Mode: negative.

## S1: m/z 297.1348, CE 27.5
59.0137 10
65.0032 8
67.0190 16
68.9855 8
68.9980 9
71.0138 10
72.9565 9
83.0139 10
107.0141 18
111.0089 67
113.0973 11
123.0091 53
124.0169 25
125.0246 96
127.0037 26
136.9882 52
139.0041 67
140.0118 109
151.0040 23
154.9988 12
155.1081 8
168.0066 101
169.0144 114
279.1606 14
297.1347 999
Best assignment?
C15H21O6-; most likely C15H22O6 as [M-H]-. No structure assigned. Likely class: Benzene and substituted derivatives.
Peaks:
297.1347 = C15H21O6- (precursor)
169.0144 = C7H5O5-
168.0066 = C7H4O5-•
155.1081 = C9H15O2-
140.0118 = C6H4O4-•
127.0037 = C5H3O4-
125.0246 = C6H5O3-
124.0169 = C6H4O3-•
113.0973 = C7H13O-
111.0089 = C5H3O3-
83.0139 = C4H3O2-
71.0138 = C3H3O2-
68.9980 = C3HO2-
67.0190 = C4H3O-
65.0032 = C4HO-
59.0137 = C2H3O2-
Candidates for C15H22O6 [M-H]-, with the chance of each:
8-hydroxyoctyl 3,4,5-trihydroxybenzoate, O=C(OCCCCCCCCO)c1cc(O)c(O)c(O)c1 (in silico) 6%
CCC(CCC(C)O)COC(=O)c1cc(O)c(O)c(O)c1 (in silico) 5%
CCCCCCC(O)COC(=O)c1cc(O)c(O)c(O)c1 (in silico) 4%
other 85%

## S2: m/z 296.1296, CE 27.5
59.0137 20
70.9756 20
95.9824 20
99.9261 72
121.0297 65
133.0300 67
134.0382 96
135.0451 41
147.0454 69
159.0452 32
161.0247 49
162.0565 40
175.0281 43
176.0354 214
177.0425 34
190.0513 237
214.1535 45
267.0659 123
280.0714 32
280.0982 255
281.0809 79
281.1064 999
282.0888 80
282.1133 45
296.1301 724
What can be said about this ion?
C18H18NO3-; most likely C18H19NO3 as [M-H]-. No structure assigned.
Peaks:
296.1301 = C18H18NO3- (precursor)
282.1133 = C17H16NO3-
281.1064 = C17H15NO3-•
280.0982 = C17H14NO3-
190.0513 = C10H8NO3-
176.0354 = C9H6NO3-
162.0565 = C9H8NO2-
161.0247 = C9H5O3-
147.0454 = C9H7O2-
135.0451 = C8H7O2-
133.0300 = C8H5O2-
121.0297 = C7H5O2-
Candidates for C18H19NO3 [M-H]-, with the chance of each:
COc1ccc(C=CC(=O)NCCc2ccccc2)cc1O 44%
COc1cc(C=CC(=O)NCCc2ccccc2)ccc1O 27%
other 29%

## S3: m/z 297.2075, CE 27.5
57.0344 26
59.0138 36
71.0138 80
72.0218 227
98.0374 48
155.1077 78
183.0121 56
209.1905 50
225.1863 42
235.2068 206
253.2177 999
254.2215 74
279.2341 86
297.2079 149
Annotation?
C17H29O4-; most likely C17H30O4 as [M-H]-. No structure assigned.
Peaks:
297.2079 = C17H29O4- (precursor)
253.2177 = C16H29O2-
235.2068 = C16H27O-
225.1863 = C14H25O2-
209.1905 = C14H25O-
155.1077 = C9H15O2-
71.0138 = C3H3O2-

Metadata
Study organism: Persicaria chinensis
Instrument: Q Exactive
Data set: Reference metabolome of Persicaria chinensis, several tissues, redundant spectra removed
